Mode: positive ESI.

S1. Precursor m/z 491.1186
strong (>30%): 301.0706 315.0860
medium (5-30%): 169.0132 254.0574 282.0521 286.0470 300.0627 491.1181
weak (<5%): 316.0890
Likely formula C23H22O12 ([M+H]+, ion C23H23O12+). Likely class: Flavonoids. Collision energy 27.5.

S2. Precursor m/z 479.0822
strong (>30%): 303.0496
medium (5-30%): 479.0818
Composition C21H19O13+; not identified further. Likely class: Flavonoids. Collision energy 27.5.

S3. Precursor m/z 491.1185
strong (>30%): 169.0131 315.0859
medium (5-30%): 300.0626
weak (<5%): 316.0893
Likely formula C23H22O12 ([M+H]+, ion C23H23O12+). Collision energy 27.5.

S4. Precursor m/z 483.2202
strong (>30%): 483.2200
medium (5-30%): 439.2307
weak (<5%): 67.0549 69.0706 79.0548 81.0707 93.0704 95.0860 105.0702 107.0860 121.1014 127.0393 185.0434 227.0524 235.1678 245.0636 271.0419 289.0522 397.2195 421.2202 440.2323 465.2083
Likely formula C22H36O10 ([M+Na]+, ion C22H36NaO10+). Collision energy 27.5.

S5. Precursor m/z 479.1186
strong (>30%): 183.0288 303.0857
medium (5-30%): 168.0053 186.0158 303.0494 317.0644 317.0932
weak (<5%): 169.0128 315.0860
Main product ions: 303.0857 C16H15O6+, 183.0288 C8H7O5+. Composition C22H23O12+; not identified further. Likely class: Flavonoids. Collision energy 27.5.

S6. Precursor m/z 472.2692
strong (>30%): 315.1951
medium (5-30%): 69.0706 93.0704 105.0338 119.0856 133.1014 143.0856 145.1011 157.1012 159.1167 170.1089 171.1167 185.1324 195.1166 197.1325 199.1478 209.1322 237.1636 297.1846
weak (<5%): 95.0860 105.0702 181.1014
Composition C27H38NO6+; not identified further. Collision energy 27.5.

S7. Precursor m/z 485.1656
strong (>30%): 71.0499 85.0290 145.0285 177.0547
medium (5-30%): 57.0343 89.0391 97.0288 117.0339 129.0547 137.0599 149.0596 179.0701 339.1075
Assigned ions: 177.0547 C10H9O3+, 145.0285 C9H5O2+, 85.0290 C4H5O2+. Composition C22H29O12+; not identified further. Collision energy 27.5.

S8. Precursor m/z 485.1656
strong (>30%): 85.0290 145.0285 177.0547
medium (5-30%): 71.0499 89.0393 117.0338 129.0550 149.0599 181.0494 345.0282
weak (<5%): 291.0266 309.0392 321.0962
Composition C22H29O12+; not identified further. Collision energy 27.5.

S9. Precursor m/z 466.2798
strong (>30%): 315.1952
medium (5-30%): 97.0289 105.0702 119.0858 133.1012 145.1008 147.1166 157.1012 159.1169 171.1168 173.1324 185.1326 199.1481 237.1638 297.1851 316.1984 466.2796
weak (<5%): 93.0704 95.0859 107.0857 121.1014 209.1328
Fragments: 315.1952 C20H27O3+, 171.1168 C13H15+, 147.1166 C11H15+, 119.0858 C9H11+. Likely formula C25H36O7 ([M+NH4]+, ion C25H40NO7+). Collision energy 27.5.

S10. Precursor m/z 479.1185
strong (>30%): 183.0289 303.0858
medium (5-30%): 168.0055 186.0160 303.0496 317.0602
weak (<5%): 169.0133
Peaks explained: 303.0858 C16H15O6+, 183.0289 C8H7O5+. Composition C22H23O12+; not identified further. Collision energy 27.5.

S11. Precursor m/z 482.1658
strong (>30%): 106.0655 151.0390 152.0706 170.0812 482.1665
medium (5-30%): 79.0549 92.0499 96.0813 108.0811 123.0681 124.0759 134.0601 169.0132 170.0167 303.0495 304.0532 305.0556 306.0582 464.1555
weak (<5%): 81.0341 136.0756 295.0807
Likely formula C22H27NO11 ([M+H]+, ion C22H28NO11+). Collision energy 27.5.
Ranked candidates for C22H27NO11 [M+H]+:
- COc1cc(C(=O)OCC2OC(OCc3cnc(C)c(O)c3CO)C(O)C(O)C2O)ccc1O (in silico): 0.17
- none of these: 0.83

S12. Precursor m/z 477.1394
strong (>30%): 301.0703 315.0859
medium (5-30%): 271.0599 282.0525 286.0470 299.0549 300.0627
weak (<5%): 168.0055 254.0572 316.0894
Tentative: cirsimarin (C23H24O11, [M+H]+), COc1cc2oc(-c3ccc(OC4OC(CO)C(O)C(O)C4O)cc3)cc(=O)c2c(O)c1OC, or a close isomer. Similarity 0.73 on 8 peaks. Collision energy 27.5.

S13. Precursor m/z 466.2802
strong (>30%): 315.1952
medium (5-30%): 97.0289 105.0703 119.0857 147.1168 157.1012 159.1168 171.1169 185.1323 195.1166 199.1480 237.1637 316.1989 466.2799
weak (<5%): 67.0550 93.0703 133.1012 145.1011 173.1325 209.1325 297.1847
Likely formula C25H36O7 ([M+NH4]+, ion C25H40NO7+). Collision energy 27.5.

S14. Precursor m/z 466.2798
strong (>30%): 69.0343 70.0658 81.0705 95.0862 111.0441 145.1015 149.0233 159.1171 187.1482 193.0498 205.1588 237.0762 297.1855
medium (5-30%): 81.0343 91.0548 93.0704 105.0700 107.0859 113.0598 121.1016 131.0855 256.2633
Composition C25H40NO7+; not identified further. Collision energy 27.5.

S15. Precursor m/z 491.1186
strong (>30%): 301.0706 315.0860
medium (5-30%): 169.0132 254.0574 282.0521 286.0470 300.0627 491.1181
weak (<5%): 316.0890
Main product ions: 315.0860 C17H15O6+, 301.0706 C16H13O6+, 169.0132 C7H5O5+. Likely formula C23H22O12 ([M+H]+, ion C23H23O12+). Collision energy 27.5.

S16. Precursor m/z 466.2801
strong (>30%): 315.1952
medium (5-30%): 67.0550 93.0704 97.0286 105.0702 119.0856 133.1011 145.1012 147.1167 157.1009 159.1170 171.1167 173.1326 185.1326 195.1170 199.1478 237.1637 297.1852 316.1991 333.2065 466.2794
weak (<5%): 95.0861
Assigned ions: 315.1952 C20H27O3+, 147.1167 C11H15+, 119.0856 C9H11+, 105.0702 C8H9+. Likely formula C25H36O7 ([M+NH4]+, ion C25H40NO7+). Collision energy 27.5.

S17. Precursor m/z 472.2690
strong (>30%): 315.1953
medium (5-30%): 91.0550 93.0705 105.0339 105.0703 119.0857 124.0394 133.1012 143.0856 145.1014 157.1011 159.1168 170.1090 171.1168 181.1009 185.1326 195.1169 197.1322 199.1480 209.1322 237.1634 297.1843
Peaks explained: 315.1953 C20H27O3+, 237.1634 C18H21+, 171.1168 C13H15+, 105.0339 C7H5O+. Likely formula C27H34O6 ([M+NH4]+, ion C27H38NO6+). Collision energy 27.5.

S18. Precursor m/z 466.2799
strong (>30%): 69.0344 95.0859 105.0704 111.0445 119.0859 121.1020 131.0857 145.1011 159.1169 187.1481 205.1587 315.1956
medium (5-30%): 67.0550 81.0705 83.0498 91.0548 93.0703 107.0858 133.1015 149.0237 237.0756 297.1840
Likely formula C25H36O7 ([M+NH4]+, ion C25H40NO7+). Collision energy 27.5.

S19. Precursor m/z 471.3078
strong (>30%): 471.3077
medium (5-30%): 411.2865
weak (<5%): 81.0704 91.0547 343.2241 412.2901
Likely formula C27H44O5 ([M+Na]+, ion C27H44NaO5+). Collision energy 27.5.
Ranked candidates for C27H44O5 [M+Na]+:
- COC(=O)CCC(C)C1CCC2C3CCC4CC(OC(C)=O)CCC4(C)C3CC(O)C12C: 0.15
- none of these: 0.85

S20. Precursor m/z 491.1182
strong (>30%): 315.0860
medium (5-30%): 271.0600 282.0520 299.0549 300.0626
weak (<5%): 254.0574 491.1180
Fragment formulas: 315.0860 C17H15O6+, 299.0549 C16H11O6+, 271.0600 C15H11O5+. Likely formula C23H22O12 ([M+H]+, ion C23H23O12+). Likely class: Flavonoids. Collision energy 27.5.

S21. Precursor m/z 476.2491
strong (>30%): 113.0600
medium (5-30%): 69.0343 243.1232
Composition C22H38NO10+; not identified further. Collision energy 27.5.

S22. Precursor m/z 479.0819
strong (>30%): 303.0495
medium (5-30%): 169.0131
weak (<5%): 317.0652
Peaks explained: 317.0652 C16H13O7+, 303.0495 C15H11O7+, 169.0131 C7H5O5+. Composition C21H19O13+; not identified further. Collision energy 27.5.

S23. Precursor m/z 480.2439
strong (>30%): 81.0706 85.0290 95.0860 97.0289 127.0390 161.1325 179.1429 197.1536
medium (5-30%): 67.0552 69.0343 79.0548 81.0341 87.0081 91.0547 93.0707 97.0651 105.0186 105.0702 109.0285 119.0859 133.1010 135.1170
Fragment formulas: 179.1429 C12H19O+, 161.1325 C12H17+, 85.0290 C4H5O2+. Likely formula C21H34O11 ([M+NH4]+, ion C21H38NO11+). Collision energy 27.5.

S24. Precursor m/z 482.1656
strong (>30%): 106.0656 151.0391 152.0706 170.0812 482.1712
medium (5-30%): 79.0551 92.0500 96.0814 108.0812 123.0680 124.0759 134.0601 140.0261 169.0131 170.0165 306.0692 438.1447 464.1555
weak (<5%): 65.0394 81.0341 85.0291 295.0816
Fragments: 152.0706 C8H10NO2+, 151.0391 C8H7O3+. Composition C22H28NO11+; not identified further. Collision energy 27.5.

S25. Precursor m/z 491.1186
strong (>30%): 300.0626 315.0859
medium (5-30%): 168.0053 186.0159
Likely formula C23H22O12 ([M+H]+, ion C23H23O12+). Collision energy 27.5.

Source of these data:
Study organism: Scutellaria barbata
Mass spectrometer: Q Exactive
Data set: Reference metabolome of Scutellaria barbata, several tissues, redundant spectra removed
